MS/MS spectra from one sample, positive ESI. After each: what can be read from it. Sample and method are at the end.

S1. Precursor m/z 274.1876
60.0554 = 24, 70.0649 = 100 [C4H8N+], 72.0805 = 5 [C4H10N+], 98.0597 = 4 [C5H8NO+], 112.0868 = 11 [C5H10N3+],
116.0709 = 4, 175.1191 = 24 [C6H15N4O2+], 215.1392 = 5 [C10H19N2O3+], 257.1608 = 4, 274.1880 = 10 [C11H24N5O3+ (precursor)]
Annotation?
Likely formula C11H23N5O3 ([M+H]+, ion C11H24N5O3+). Likely class: Carboxylic acids and derivatives. Observed at 2.1 min.
Possible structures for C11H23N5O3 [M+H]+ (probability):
- Arg-Val, CC(C)C(NC(=O)C(N)CCCNC(=N)N)C(=O)O, p=0.20
- something else, p=0.80

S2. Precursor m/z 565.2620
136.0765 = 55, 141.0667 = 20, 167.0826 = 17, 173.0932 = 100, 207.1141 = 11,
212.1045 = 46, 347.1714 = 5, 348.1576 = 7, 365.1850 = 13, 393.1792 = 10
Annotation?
No confident match or formula. Observed at 2.2 min.

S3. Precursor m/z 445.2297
70.0650 = 50 [C4H8N+], 74.0599 = 3, 140.0706 = 6 [C7H10NO2+], 169.1336 = 3, 185.0922 = 3,
203.1025 = 12 [C8H15N2O4+], 215.1390 = 100 [C10H19N2O3+], 231.0977 = 4 [C9H15N2O5+]
What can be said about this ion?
Likely formula C19H32N4O8 ([M+H]+, ion C19H33N4O8+). Likely class: Polypeptides. Observed at 2.1 min.
Possible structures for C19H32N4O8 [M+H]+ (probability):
- CC(C)C(NC(=O)C1CCCN1C(=O)C(CCC(=O)O)NC(=O)C(N)C(C)O)C(=O)O (in silico), p=0.16
- something else, p=0.84

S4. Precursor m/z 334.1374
70.0648 = 16 [C4H8N+], 84.0440 = 7 [C4H6NO+], 84.0805 = 13 [C5H10N+], 120.0808 = 10 [C8H10N+], 134.0962 = 10 [C9H12N+],
140.0317 = 29 [C4H7NNaO3+], 158.0435 = 5, 235.1059 = 5 [C10H16N2NaO3+], 237.0850 = 100 [C9H14N2NaO4+], 334.1379 = 34 [C14H21N3NaO5+ (precursor)]
Which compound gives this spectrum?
Likely formula C14H21N3O5 ([M+Na]+, ion C14H21N3NaO5+). Likely class: Polypeptides. Observed at 2.3 min.
Possible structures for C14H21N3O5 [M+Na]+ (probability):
- CC(=O)NCC(=O)N1CCCC1C(=O)N1CCCC1C(=O)O (in silico), p=0.15
- CC(NC=O)C(=O)N1CCCC1C(=O)N1CCCC1C(=O)O (in silico), p=0.04
- something else, p=0.81

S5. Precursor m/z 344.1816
70.0649 = 82 [C4H8N+], 72.0807 = 4 [C4H10N+], 86.0962 = 57 [C5H12N+], 104.0526 = 9, 116.0705 = 100 [C5H10NO2+],
183.1128 = 8 [C9H15N2O2+], 196.0611 = 7 [C9H10NO4+], 201.1237 = 8 [C9H17N2O3+], 213.1239 = 16 [C10H17N2O3+], 231.0982 = 19 [C9H15N2O5+]
Which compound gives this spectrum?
Likely formula C15H25N3O6 ([M+H]+, ion C15H26N3O6+). Likely class: Polypeptides. Observed at 2.1 min.
Possible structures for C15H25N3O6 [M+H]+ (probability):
- Ile-Asp-Pro, CCC(C)C(N)C(=O)NC(CC(=O)O)C(=O)N1CCCC1C(=O)O, p=0.49
- Leu-Asp-Pro, CC(C)CC(N)C(=O)NC(CC(=O)O)C(=O)N1CCCC1C(=O)O, p=0.11
- something else, p=0.40

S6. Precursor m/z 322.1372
84.0804 = 9 [C5H10N+], 112.0755 = 18 [C6H10NO+], 120.0806 = 35 [C8H10N+], 134.0963 = 8 [C9H12N+], 151.0840 = 100 [C6H12N2NaO+],
175.1082 = 14, 194.0424 = 16 [C7H9NNaO4+], 234.1215 = 24 [C10H17N3NaO2+], 235.1053 = 8 [C10H16N2NaO3+], 322.1380 = 41 [C13H21N3NaO5+ (precursor)]
Annotation?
Likely formula C13H21N3O5 ([M+Na]+, ion C13H21N3NaO5+). Observed at 2.2 min.

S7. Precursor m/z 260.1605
70.0649 = 51 [C4H8N+], 83.0601 = 37 [C4H7N2+], 84.0441 = 42 [C4H6NO+], 84.0805 = 98 [C5H10N+], 86.0961 = 100 [C5H12N+],
114.0546 = 16 [C5H8NO2+], 128.0704 = 20 [C6H10NO2+], 129.1020 = 17 [C6H13N2O+], 130.0861 = 19 [C6H12NO2+], 147.1127 = 15 [C6H15N2O2+]
What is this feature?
Likely formula C11H21N3O4 ([M+H]+, ion C11H22N3O4+). Likely class: Carboxylic acids and derivatives. Observed at 2.0 min.
Possible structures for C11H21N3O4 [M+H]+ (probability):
- Gln-Ile, CCC(C)C(NC(=O)C(N)CCC(N)=O)C(=O)O, p=0.32
- Gln-Leu, CC(C)CC(NC(=O)C(N)CCC(N)=O)C(=O)O, p=0.04
- something else, p=0.64

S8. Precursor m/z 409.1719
70.0648 = 57 [C4H8N+], 84.0441 = 9 [C4H6NO+], 90.0548 = 8 [C3H8NO2+], 116.0704 = 16 [C5H10NO2+], 120.0806 = 100 [C8H10N+],
127.0500 = 10 [C5H7N2O2+], 134.0970 = 9 [C9H12N+], 169.1334 = 16 [C9H17N2O+], 213.1236 = 82 [C10H17N2O3+], 320.1247 = 9
Identity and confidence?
Likely formula C18H24N4O7 ([M+H]+, ion C18H25N4O7+). Observed at 2.2 min.
Possible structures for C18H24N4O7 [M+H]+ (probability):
- CC(NC(=O)C(CC(=O)O)NC(=O)CNC(=O)C(N)Cc1ccccc1)C(=O)O (in silico), p=0.20
- something else, p=0.80

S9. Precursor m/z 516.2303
70.0648 = 39 [C4H8N+], 86.0960 = 4 [C5H12N+], 143.1177 = 26 [C7H15N2O+], 171.1126 = 4 [C8H15N2O2+], 185.0919 = 14 [C8H13N2O3+],
213.0871 = 6 [C9H13N2O4+], 215.1390 = 14 [C10H19N2O3+], 231.0976 = 100 [C9H15N2O5+], 286.1404 = 5, 346.1247 = 17 [C13H20N3O8+]
Annotation?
Likely formula C21H33N5O10 ([M+H]+, ion C21H34N5O10+). Observed at 2.2 min.

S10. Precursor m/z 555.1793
75.0260 = 15 [C3H7S+], 84.0440 = 17 [C4H6NO+], 150.0581 = 21 [C5H12NO2S+], 166.0532 = 100 [C5H12NO3S+], 168.0654 = 43 [C8H10NO3+],
216.0692 = 19 [C9H14NO3S+], 232.0642 = 23 [C9H14NO4S+], 296.1254 = 17 [C14H22N3S2+], 342.1305 = 25 [C15H24N3O2S2+], 406.1294 = 32
What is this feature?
Likely formula C20H34N4O10S2 ([M+H]+, ion C20H35N4O10S2+). Likely class: Carboxylic acids and derivatives. Observed at 2.0 min.

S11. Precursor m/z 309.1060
70.0648 = 5 [C4H8N+], 72.0803 = 4, 84.0805 = 26 [C5H10N+], 119.0724 = 6, 126.0909 = 9 [C7H12NO+],
134.0961 = 84 [C9H12N+], 138.0523 = 49 [C5H9NNaO2+], 194.0424 = 15 [C7H9NNaO4+], 212.0529 = 100 [C7H11NNaO5+], 309.1071 = 30 [C12H18N2NaO6+ (precursor)]
Identity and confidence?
Likely formula C12H18N2O6 ([M+Na]+, ion C12H18N2NaO6+). Likely class: Carboxylic acids and derivatives. Observed at 2.0 min.
Possible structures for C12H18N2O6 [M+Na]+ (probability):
- CC(=O)NC(CCC(=O)O)C(=O)N1CCCC1C(=O)O (in silico), p=0.21
- something else, p=0.79

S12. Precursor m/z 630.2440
104.0526 = 34 [C4H10NS+], 136.0757 = 30 [C8H10NO+], 189.0871 = 17 [C7H13N2O4+], 217.0822 = 32 [C8H13N2O5+], 222.0950 = 28 [C12H16NOS+],
267.1165 = 100, 295.1123 = 23, 300.1201 = 17 [C14H20O7+•], 318.1306 = 19 [C21H20NS+], 410.1388 = 28
Annotation?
Likely formula C26H39N5O11S ([M+H]+, ion C26H40N5O11S+). Likely class: Polypeptides. Observed at 2.2 min.
Possible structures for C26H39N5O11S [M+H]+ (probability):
- CSCCC(N)C(=O)NC(Cc1ccc(O)cc1)C(=O)NC(CC(=O)O)C(=O)NC(C(=O)NC(C(=O)O)C(C)O)C(C)O (in silico), p=0.12
- something else, p=0.88

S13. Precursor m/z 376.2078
70.0649 = 33 [C4H8N+], 72.0805 = 18 [C4H10N+], 84.0441 = 31 [C4H6NO+], 86.0962 = 65 [C5H12N+], 88.0754 = 45 [C4H10NO+],
130.0496 = 15 [C5H8NO3+], 134.0811 = 100 [C5H12NO3+], 136.0758 = 12 [C8H10NO+], 213.1232 = 13 [C10H17N2O3+], 263.1239 = 31 [C10H19N2O6+]
What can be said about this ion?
Likely formula C16H29N3O7 ([M+H]+, ion C16H30N3O7+). Observed at 2.1 min.

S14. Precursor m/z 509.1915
84.0442 = 49 [C4H6NO+], 102.0547 = 36 [C4H8NO2+], 120.0654 = 65 [C4H10NO3+], 133.0317 = 34 [C5H9O2S+], 150.0583 = 100 [C5H12NO2S+],
186.0763 = 48 [C8H12NO4+], 216.0696 = 46, 241.0825 = 47 [C10H13N2O5+], 296.1255 = 69, 342.1311 = 36
Best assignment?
Likely formula C19H32N4O10S ([M+H]+, ion C19H33N4O10S+). Likely class: Carboxylic acids and derivatives. Observed at 2.2 min.

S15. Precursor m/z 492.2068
97.0283 = 11 [C5H5O2+], 136.0616 = 36 [C5H6N5+], 234.0852 = 29 [C9H13N3NaO3+], 235.1061 = 17 [C10H13N5O2+•], 252.0957 = 75 [C9H15N3NaO4+],
262.0804 = 9, 280.0911 = 70 [C12H17NaO6+•], 298.1016 = 34, 395.1547 = 66, 492.2075 = 100 [C20H31N5NaO8+ (precursor)]
What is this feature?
Likely formula C20H31N5O8 ([M+Na]+, ion C20H31N5NaO8+). Likely class: Polypeptides. Observed at 2.0 min.
Possible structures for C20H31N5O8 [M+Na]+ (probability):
- CC(=O)NC(CO)C(=O)NC(CCC(N)=O)C(=O)N1CCCC1C(=O)N1CCCC1C(=O)O (in silico), p=0.16
- something else, p=0.84

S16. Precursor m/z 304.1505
70.0285 = 8 [C3H4NO+], 70.0648 = 9 [C4H8N+], 84.0805 = 9 [C5H10N+], 86.0961 = 100 [C5H12N+], 88.0391 = 17 [C3H6NO2+],
101.0707 = 25 [C4H9N2O+], 127.0499 = 97 [C5H7N2O2+], 132.1018 = 35 [C6H14NO2+], 145.0602 = 7 [C5H9N2O3+], 245.1298 = 6
Annotation?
Likely formula C12H21N3O6 ([M+H]+, ion C12H22N3O6+). Observed at 2.2 min.
Possible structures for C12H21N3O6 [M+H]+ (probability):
- Gly-Asp-Leu, CC(C)CC(NC(=O)C(CC(=O)O)NC(=O)CN)C(=O)O, p=0.11
- Gly-Asp-Ile, CCC(C)C(NC(=O)C(CC(=O)O)NC(=O)CN)C(=O)O, p=0.11
- something else, p=0.78

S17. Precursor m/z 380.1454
70.0650 = 100 [C4H8N+], 74.0599 = 8 [C3H8NO+], 120.0808 = 20 [C8H10N+], 132.0808 = 12 [C9H10N+], 136.0758 = 7 [C8H10NO+],
153.1021 = 4 [C8H13N2O+], 171.1129 = 23 [C8H15N2O2+], 182.0812 = 4 [C9H12NO3+], 199.1077 = 8 [C9H15N2O3+], 279.1342 = 25 [C14H19N2O4+]
Annotation?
Tentative composition C17H22N3O7+. Observed at 2.1 min.

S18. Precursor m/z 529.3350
84.0803 = 45 [C5H10N+], 116.0702 = 8 [C5H10NO2+], 126.0908 = 50 [C7H12NO+], 129.1018 = 9 [C6H13N2O+], 189.1230 = 18 [C8H17N2O3+],
213.1232 = 46 [C10H17N2O3+], 214.1264 = 24, 300.1918 = 13 [C14H26N3O4+], 317.2184 = 100 [C14H29N4O4+], 529.3358 = 19 [C24H45N6O7+ (precursor)]
What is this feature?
Likely formula C24H44N6O7 ([M+H]+, ion C24H45N6O7+). Likely class: Carboxylic acids and derivatives. Observed at 2.0 min.

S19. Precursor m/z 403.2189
72.0805 = 12 [C4H10N+], 84.0806 = 79 [C5H10N+], 126.0912 = 100 [C7H12NO+], 129.1020 = 13 [C6H13N2O+], 142.0860 = 18 [C7H12NO2+],
170.0813 = 48 [C8H12NO3+], 189.1234 = 20 [C8H17N2O3+], 282.1460 = 10, 300.1556 = 43 [C13H22N3O5+], 385.2086 = 11 [C17H29N4O6+]
Identity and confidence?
Likely formula C17H30N4O7 ([M+H]+, ion C17H31N4O7+). Observed at 2.0 min.

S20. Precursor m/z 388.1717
70.0649 = 70 [C4H8N+], 71.0682 = 11, 74.0598 = 16 [C3H8NO+], 84.0441 = 39 [C4H6NO+], 102.0547 = 49 [C4H8NO2+],
116.0704 = 100 [C5H10NO2+], 126.0548 = 32 [C6H8NO2+], 215.1391 = 17 [C10H19N2O3+], 216.1424 = 22, 227.1029 = 29 [C10H15N2O4+]
Best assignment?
Likely formula C16H25N3O8 ([M+H]+, ion C16H26N3O8+). Observed at 2.1 min.

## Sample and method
Sample origin: Amycolatopsis japonicum
Acquired on: Orbitrap ID-X
Preparation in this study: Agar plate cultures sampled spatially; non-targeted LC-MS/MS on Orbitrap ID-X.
Sample: setting: agar plate
Project: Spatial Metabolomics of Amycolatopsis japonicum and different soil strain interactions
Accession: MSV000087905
